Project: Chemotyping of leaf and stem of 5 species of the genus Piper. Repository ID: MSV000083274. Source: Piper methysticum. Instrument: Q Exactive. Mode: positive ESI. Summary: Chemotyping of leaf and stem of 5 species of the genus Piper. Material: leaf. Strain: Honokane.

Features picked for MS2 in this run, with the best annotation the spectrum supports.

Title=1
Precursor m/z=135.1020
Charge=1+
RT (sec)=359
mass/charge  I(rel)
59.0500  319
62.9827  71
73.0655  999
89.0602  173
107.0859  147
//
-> C6H15O3+; most likely C6H14O3 as [M+H]+. No structure assigned.
Fragment ions: 89.0602 = C4H9O2+ (C2H6O lost); 73.0655 = C4H9O+ (C2H6O2 lost); 59.0500 = C3H7O+ (C3H8O2 lost)
Ranked candidates for C6H14O3 [M+H]+: 2-(2-Ethoxyethoxy)ethanol, CCOCCOCCO (0.58); not listed (0.42)

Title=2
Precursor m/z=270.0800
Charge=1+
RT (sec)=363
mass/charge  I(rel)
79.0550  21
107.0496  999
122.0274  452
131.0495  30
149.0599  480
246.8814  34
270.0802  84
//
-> C12H16NO4S+; most likely C12H15NO4S as [M+H]+. No structure assigned.
Fragment ions: 270.0802 = C12H16NO4S+ precursor; 149.0599 = C9H9O2+; 122.0274 = C3H8NO2S+; 107.0496 = C7H7O+
Ranked candidates for C12H15NO4S [M+H]+: NC(CSC(CC(=O)O)c1ccccc1)C(=O)O (in silico) (0.21); not listed (0.79)

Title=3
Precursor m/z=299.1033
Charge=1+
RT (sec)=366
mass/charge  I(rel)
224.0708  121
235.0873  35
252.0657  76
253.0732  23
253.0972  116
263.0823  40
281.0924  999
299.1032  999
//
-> C16H15N2O4+; most likely C16H14N2O4 as [M+H]+. No structure assigned.
Fragment ions: 299.1032 = C16H15N2O4+ precursor; 281.0924 = C16H13N2O3+ (H2O lost); 263.0823 = C16H11N2O2+ (2 H2O lost); 253.0972 = C15H13N2O2+ (CH2O2 lost); 252.0657 = C15H10NO3+ (CH5NO lost); 224.0708 = C14H10NO2+ (C2H5NO2 lost)
Ranked candidates for C16H14N2O4 [M+H]+: amlexanox, CC(C)c1ccc2oc3nc(N)c(C(=O)O)cc3c(=O)c2c1 (0.30); Nybomycin, Cc1cc(=O)n2c3c(c4c(cc13)c(CO)cc(=O)n4C)OC2 (0.06); 1,4-bis(hydroxymethylamino)anthracene-9,10-dione, O=C1c2ccccc2C(=O)c2c(NCO)ccc(NCO)c21 (0.04); not listed (0.60)

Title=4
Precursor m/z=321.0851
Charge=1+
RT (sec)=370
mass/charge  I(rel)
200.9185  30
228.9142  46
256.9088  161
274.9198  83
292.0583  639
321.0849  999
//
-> C16H14N2NaO4+; most likely C16H14N2O4 as [M+Na]+. No structure assigned. This ion alone may not settle the call.
Fragment ions: 321.0849 = C16H14N2NaO4+ precursor; 292.0583 = C15H11NNaO4+ (CH3N lost)

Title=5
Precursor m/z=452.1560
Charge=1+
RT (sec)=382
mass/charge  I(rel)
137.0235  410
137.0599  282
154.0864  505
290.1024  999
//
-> Ion formula C21H26NO10+; adduct and structure open.
Fragment ions: 290.1024 = C15H16NO5+; 154.0864 = C8H12NO2+; 137.0599 = C8H9O2+; 137.0235 = C7H5O3+

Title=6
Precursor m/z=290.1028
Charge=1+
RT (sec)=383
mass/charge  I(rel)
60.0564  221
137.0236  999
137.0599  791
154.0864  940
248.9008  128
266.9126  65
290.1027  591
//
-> Ion formula C15H16NO5+; adduct and structure open.
Fragment ions: 290.1027 = C15H16NO5+ precursor; 154.0864 = C8H12NO2+; 137.0599 = C8H9O2+; 137.0236 = C7H5O3+

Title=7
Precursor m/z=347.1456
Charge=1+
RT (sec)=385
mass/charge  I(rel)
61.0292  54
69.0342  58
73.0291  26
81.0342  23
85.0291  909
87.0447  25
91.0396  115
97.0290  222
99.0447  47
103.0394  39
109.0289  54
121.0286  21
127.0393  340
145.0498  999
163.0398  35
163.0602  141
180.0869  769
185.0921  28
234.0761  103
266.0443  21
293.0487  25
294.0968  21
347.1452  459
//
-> C14H23N2O8+; most likely C14H19NO8 as [M+NH4]+. No structure assigned. Likely class: Organooxygen compounds.
Fragment ions: 347.1452 = C14H23N2O8+ precursor; 234.0761 = C12H12NO4+; 180.0869 = C6H14NO5+; 163.0602 = C6H11O5+; 145.0498 = C6H9O4+; 127.0393 = C6H7O3+; 109.0289 = C6H5O2+; 99.0447 = C5H7O2+; 97.0290 = C5H5O2+; 91.0396 = C3H7O3+; 85.0291 = C4H5O2+; 69.0342 = C4H5O+; 61.0292 = C2H5O2+
Ranked candidates for C14H19NO8 [M+NH4]+: O=[N+]([O-])CCc1ccc(OC2OC(CO)C(O)C(O)C2O)cc1 (0.13); O=[N+]([O-])c1ccc(CCOC2OC(CO)C(O)C(O)C2O)cc1 (0.04); not listed (0.83)

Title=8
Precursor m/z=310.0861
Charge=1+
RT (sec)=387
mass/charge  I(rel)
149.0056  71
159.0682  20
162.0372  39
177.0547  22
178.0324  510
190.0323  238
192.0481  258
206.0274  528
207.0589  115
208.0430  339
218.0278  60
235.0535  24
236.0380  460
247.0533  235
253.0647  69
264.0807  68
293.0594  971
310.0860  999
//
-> C13H16N3O4S+; most likely C13H15N3O4S as [M+H]+. No structure assigned.
Fragment ions: 310.0860 = C13H16N3O4S+ precursor; 293.0594 = C13H13N2O4S+ (NH3 lost); 264.0807 = C12H14N3O2S+ (CH2O2 lost); 253.0647 = C11H13N2O3S+ (C2H3NO lost); 247.0533 = C12H11N2O2S+ (CH5NO2 lost); 236.0380 = C11H10NO3S+ (C2H6N2O lost); 218.0278 = C11H8NO2S+ (C2H8N2O2 lost); 208.0430 = C10H10NO2S+; 207.0589 = C10H11N2OS+; 206.0274 = C10H8NO2S+; 192.0481 = C10H10NOS+; 190.0323 = C10H8NOS+; 178.0324 = C9H8NOS+; 162.0372 = C9H8NS+; 149.0056 = C8H5OS+
Ranked candidates for C13H15N3O4S [M+H]+: NC(Cc1cc(O)c2c(c1)SCC=N2)C(=O)NCC(=O)O (in silico) (0.12); CNC(=O)C1=Nc2c(O)cc(CC(N)C(=O)O)cc2SC1 (in silico) (0.05); not listed (0.83)

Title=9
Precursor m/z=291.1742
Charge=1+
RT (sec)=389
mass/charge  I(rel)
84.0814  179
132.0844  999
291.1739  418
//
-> C13H27N2O3S+; most likely C13H26N2O3S as [M+H]+. No structure assigned. Likely class: Carboxylic acids and derivatives.
Fragment ions: 291.1739 = C13H27N2O3S+ precursor; 132.0844 = C6H14NS+; 84.0814 = C5H10N+

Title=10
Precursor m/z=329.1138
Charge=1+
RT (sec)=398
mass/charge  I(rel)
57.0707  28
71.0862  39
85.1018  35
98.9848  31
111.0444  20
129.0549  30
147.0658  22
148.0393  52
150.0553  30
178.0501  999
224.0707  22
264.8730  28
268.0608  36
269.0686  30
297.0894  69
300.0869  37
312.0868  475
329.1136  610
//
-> Ion formula C17H17N2O5+; adduct and structure open.
Fragment ions: 329.1136 = C17H17N2O5+ precursor; 312.0868 = C17H14NO5+ (NH3 lost); 178.0501 = C9H8NO3+; 148.0393 = C8H6NO2+

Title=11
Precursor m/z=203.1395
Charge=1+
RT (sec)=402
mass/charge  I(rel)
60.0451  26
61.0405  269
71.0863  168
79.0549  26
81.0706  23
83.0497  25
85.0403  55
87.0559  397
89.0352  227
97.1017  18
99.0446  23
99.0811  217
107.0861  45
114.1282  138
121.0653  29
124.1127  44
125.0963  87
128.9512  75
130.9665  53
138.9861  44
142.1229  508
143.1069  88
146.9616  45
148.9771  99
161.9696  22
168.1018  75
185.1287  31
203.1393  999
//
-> Ion formula C9H19N2O3+; adduct and structure open.
Fragment ions: 203.1393 = C9H19N2O3+ precursor; 185.1287 = C9H17N2O2+ (H2O lost); 168.1018 = C9H14NO2+ (H2O + NH3 lost); 143.1069 = C8H15O2+ (CH4N2O lost); 142.1229 = C8H16NO+ (CH3NO2 lost); 125.0963 = C8H13O+ (CH6N2O2 lost); 124.1127 = C8H14N+ (CH5NO3 lost); 121.0653 = C8H9O+ (CH10N2O2 lost); 114.1282 = C7H16N+ (C2H3NO3 lost); 107.0861 = C8H11+ (CH8N2O3 lost); 99.0811 = C6H11O+; 99.0446 = C5H7O2+; 89.0352 = C2H5N2O2+; 87.0559 = C3H7N2O+; 85.0403 = C3H5N2O+; 83.0497 = C5H7O+; 81.0706 = C6H9+; 79.0549 = C6H7+; 71.0863 = C5H11+; 60.0451 = C2H6NO+

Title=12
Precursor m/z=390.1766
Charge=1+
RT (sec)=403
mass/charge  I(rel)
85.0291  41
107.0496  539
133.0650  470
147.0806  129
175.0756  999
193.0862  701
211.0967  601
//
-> C17H28NO9+; most likely C17H24O9 as [M+NH4]+. No structure assigned. Likely class: Fatty Acyls.
Fragment ions: 211.0967 = C11H15O4+; 193.0862 = C11H13O3+; 175.0756 = C11H11O2+; 147.0806 = C10H11O+; 133.0650 = C9H9O+; 107.0496 = C7H7O+; 85.0291 = C4H5O2+

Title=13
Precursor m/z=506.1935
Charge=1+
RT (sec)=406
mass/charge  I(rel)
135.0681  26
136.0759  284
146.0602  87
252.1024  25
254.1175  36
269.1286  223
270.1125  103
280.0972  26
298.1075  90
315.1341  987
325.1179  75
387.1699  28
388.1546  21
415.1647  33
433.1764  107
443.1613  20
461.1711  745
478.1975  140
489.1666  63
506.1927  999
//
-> C27H28N3O7+; most likely C27H27N3O7 as [M+H]+. No structure assigned.
Fragment ions: 506.1927 = C27H28N3O7+ precursor; 489.1666 = C27H25N2O7+ (NH3 lost); 478.1975 = C26H28N3O6+ (CO lost); 461.1711 = C26H25N2O6+ (CH3NO lost); 433.1764 = C25H25N2O5+ (C2H3NO2 lost); 325.1179 = C18H17N2O4+; 315.1341 = C17H19N2O4+; 298.1075 = C17H16NO4+; 270.1125 = C16H16NO3+; 269.1286 = C16H17N2O2+; 146.0602 = C9H8NO+; 136.0759 = C8H10NO+
Ranked candidates for C27H27N3O7 [M+H]+: NC1Cc2ccc(O)c(c2)Oc2ccc(cc2)CC(C(=O)O)NC(=O)C(Cc2ccc(O)cc2)NC1=O (in silico) (0.12); NC1Cc2ccc(cc2)Oc2cc(ccc2O)CC(C(=O)O)NC(=O)C(Cc2ccc(O)cc2)NC1=O (in silico) (0.04); not listed (0.84)

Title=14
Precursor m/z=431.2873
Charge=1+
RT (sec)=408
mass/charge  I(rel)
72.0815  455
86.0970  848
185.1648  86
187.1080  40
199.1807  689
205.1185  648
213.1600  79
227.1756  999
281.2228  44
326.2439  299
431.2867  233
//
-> C20H39N4O6+; most likely C20H38N4O6 as [M+H]+. No structure assigned. Likely class: Polypeptides.
Fragment ions: 431.2867 = C20H39N4O6+ precursor; 326.2439 = C17H32N3O3+; 281.2228 = C16H29N2O2+; 227.1756 = C12H23N2O2+; 213.1600 = C11H21N2O2+; 205.1185 = C8H17N2O4+; 199.1807 = C11H23N2O+; 185.1648 = C10H21N2O+; 86.0970 = C5H12N+; 72.0815 = C4H10N+

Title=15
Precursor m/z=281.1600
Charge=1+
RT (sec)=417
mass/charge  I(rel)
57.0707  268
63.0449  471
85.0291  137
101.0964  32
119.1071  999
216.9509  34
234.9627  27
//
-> C12H25O7+; most likely C12H24O7 as [M+H]+. No structure assigned.
Fragment ions: 119.1071 = C6H15O2+; 85.0291 = C4H5O2+; 63.0449 = C2H7O2+; 57.0707 = C4H9+
Ranked candidates for C12H24O7 [M+H]+: 2-(2-butoxyethoxy)-6-(hydroxymethyl)oxane-3,4,5-triol, CCCCOCCOC1OC(CO)C(O)C(O)C1O (in silico) (0.22); not listed (0.78)

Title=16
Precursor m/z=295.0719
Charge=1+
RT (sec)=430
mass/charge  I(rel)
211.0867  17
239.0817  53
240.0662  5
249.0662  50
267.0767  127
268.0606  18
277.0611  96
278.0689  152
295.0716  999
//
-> C16H11N2O4+; most likely C16H10N2O4 as [M+H]+. No structure assigned.
Fragment ions: 295.0716 = C16H11N2O4+ precursor; 278.0689 = C16H10N2O3+•; 277.0611 = C16H9N2O3+ (H2O lost); 268.0606 = C15H10NO4+ (HCN lost); 267.0767 = C15H11N2O3+ (CO lost); 249.0662 = C15H9N2O2+ (CH2O2 lost); 239.0817 = C14H11N2O2+ (C2O2 lost); 211.0867 = C13H11N2O+ (C3O3 lost)
Ranked candidates for C16H10N2O4 [M+H]+: 2-(5,6-dihydroxy-1H-indol-2-yl)-1H-indole-5,6-dione, O=C1C=c2cc(-c3cc4cc(O)c(O)cc4[nH]3)[nH]c2=CC1=O (0.17); 2-(5,6-dihydroxy-1H-indol-4-yl)-1H-indole-5,6-dione, O=C1C=c2cc(-c3c(O)c(O)cc4[nH]ccc34)[nH]c2=CC1=O (0.05); 2-(2,5-dihydroxy-1H-indol-3-yl)-5-hydroxyindol-3-one, O=C1C(c2c(O)[nH]c3ccc(O)cc23)=Nc2ccc(O)cc21 (0.05); O=C1C(=C2Nc3ccc(O)cc3C2=O)Nc2ccc(O)cc21 (in silico) (0.04); not listed (0.69)

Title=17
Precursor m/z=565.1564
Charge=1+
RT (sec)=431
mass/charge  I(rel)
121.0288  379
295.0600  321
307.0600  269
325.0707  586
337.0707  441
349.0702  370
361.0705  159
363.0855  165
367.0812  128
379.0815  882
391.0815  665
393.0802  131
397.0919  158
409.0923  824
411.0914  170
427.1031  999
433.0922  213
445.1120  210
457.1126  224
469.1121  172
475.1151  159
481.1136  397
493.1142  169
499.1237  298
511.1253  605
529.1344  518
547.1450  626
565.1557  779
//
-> [M+H]+, C26H28O14, O=c1cc(-c2ccc(O)cc2)oc2c(C3OC(CO)C(O)C(O)C3O)c(O)c(C3OCC(O)C(O)C3O)c(O)c12, Isoschaftoside [level 2] The spectrum does not separate it from Schaftoside (O=c1cc(-c2ccc(O)cc2)oc2c(C3OCC(O)C(O)C3O)c(O)c(C3OC(CO)C(O)C(O)C3O)c(O)c12).
Fragment ions: 565.1557 = C26H29O14+ precursor; 547.1450 = C26H27O13+ (H2O lost); 529.1344 = C26H25O12+ (2 H2O lost); 511.1253 = C26H23O11+ (3 H2O lost); 499.1237 = C25H23O11+ (CH6O3 lost); 493.1142 = C26H21O10+ (H8O4 lost); 481.1136 = C25H21O10+ (CH8O4 lost); 457.1126 = C23H21O10+; 433.0922 = C24H17O8+; 427.1031 = C22H19O9+; 397.0919 = C21H17O8+; 367.0812 = C20H15O7+; 337.0707 = C19H13O6+; 325.0707 = C18H13O6+; 307.0600 = C18H11O5+; 295.0600 = C17H11O5+; 121.0288 = C7H5O2+

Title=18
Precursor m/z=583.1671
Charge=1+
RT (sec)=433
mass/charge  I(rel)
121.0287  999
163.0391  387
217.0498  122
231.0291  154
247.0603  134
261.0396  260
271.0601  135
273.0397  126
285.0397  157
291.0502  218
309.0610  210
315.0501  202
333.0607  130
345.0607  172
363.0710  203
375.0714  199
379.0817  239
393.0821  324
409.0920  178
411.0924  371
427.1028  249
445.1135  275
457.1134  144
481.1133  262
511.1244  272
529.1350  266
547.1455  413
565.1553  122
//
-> C26H31O15+; most likely C26H30O15 as [M+H]+. No structure assigned.
Fragment ions: 565.1553 = C26H29O14+ (H2O lost); 547.1455 = C26H27O13+ (2 H2O lost); 529.1350 = C26H25O12+ (3 H2O lost); 511.1244 = C26H23O11+ (H8O4 lost); 481.1133 = C25H21O10+; 457.1134 = C23H21O10+; 445.1135 = C22H21O10+; 411.0924 = C18H19O11+; 393.0821 = C18H17O10+; 375.0714 = C18H15O9+; 363.0710 = C17H15O9+; 345.0607 = C17H13O8+; 333.0607 = C16H13O8+; 315.0501 = C16H11O7+; 309.0610 = C14H13O8+; 291.0502 = C14H11O7+; 285.0397 = C15H9O6+; 273.0397 = C14H9O6+; 271.0601 = C15H11O5+; 261.0396 = C13H9O6+; 247.0603 = C13H11O5+; 231.0291 = C12H7O5+; 217.0498 = C12H9O4+; 163.0391 = C9H7O3+; 121.0287 = C7H5O2+
Ranked candidates for C26H30O15 [M+H]+: O=C(CC(=O)c1c(O)c(C2OCC(O)C(O)C2O)c(O)c(C2OC(CO)C(O)C(O)C2O)c1O)c1ccc(O)cc1 (0.12); not listed (0.88)

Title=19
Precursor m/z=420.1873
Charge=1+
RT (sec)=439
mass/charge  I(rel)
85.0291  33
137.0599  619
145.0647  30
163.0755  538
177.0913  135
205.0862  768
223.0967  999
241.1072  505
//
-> C18H30NO10+; most likely C18H26O10 as [M+NH4]+. No structure assigned.
Fragment ions: 241.1072 = C12H17O5+; 223.0967 = C12H15O4+; 205.0862 = C12H13O3+; 177.0913 = C11H13O2+; 163.0755 = C10H11O2+; 137.0599 = C8H9O2+

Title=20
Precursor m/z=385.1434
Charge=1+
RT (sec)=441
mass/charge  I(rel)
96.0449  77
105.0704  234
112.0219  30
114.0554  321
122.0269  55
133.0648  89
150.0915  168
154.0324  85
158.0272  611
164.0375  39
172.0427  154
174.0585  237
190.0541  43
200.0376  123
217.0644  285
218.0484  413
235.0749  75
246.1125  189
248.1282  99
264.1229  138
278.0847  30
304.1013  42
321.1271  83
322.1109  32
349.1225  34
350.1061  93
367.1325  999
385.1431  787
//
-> C17H25N2O6S+; most likely C17H24N2O6S as [M+H]+. No structure assigned.
Fragment ions: 385.1431 = C17H25N2O6S+ precursor; 367.1325 = C17H23N2O5S+ (H2O lost); 350.1061 = C17H20NO5S+ (H2O + NH3 lost); 321.1271 = C16H21N2O3S+ (CH2O2 + H2O lost); 304.1013 = C16H18NO3S+ (CH7NO3 lost); 264.1229 = C14H18NO4+; 248.1282 = C14H18NO3+; 246.1125 = C14H16NO3+; 218.0484 = C8H12NO4S+; 200.0376 = C8H10NO3S+; 190.0541 = C7H12NO3S+; 174.0585 = C7H12NO2S+; 172.0427 = C7H10NO2S+; 158.0272 = C6H8NO2S+; 154.0324 = C7H8NOS+; 150.0915 = C9H12NO+; 133.0648 = C9H9O+; 122.0269 = C3H8NO2S+; 114.0554 = C5H8NO2+; 105.0704 = C8H9+; 96.0449 = C5H6NO+

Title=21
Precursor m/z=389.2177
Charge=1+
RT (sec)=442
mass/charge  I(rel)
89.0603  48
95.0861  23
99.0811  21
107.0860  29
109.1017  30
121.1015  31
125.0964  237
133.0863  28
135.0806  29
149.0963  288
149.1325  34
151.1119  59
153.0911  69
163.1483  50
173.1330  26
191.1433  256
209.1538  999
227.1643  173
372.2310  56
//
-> C19H33O8+; most likely C19H32O8 as [M+H]+. No structure assigned.
Fragment ions: 227.1643 = C13H23O3+; 209.1538 = C13H21O2+; 191.1433 = C13H19O+; 163.1483 = C12H19+; 153.0911 = C9H13O2+; 151.1119 = C10H15O+; 149.0963 = C10H13O+; 125.0964 = C8H13O+; 89.0603 = C4H9O2+

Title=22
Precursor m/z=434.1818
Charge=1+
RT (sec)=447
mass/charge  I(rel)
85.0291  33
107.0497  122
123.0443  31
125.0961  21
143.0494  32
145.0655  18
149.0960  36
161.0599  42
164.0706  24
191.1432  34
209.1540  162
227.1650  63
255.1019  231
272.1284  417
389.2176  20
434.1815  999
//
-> Ion formula C22H28NO8+; adduct and structure open.
Fragment ions: 434.1815 = C22H28NO8+ precursor; 272.1284 = C16H18NO3+; 255.1019 = C16H15O3+; 227.1650 = C13H23O3+; 209.1540 = C13H21O2+; 191.1432 = C13H19O+; 164.0706 = C9H10NO2+; 161.0599 = C10H9O2+; 149.0960 = C10H13O+; 145.0655 = C10H9O+; 143.0494 = C10H7O+; 125.0961 = C8H13O+; 123.0443 = C7H7O2+; 107.0497 = C7H7O+; 85.0291 = C4H5O2+
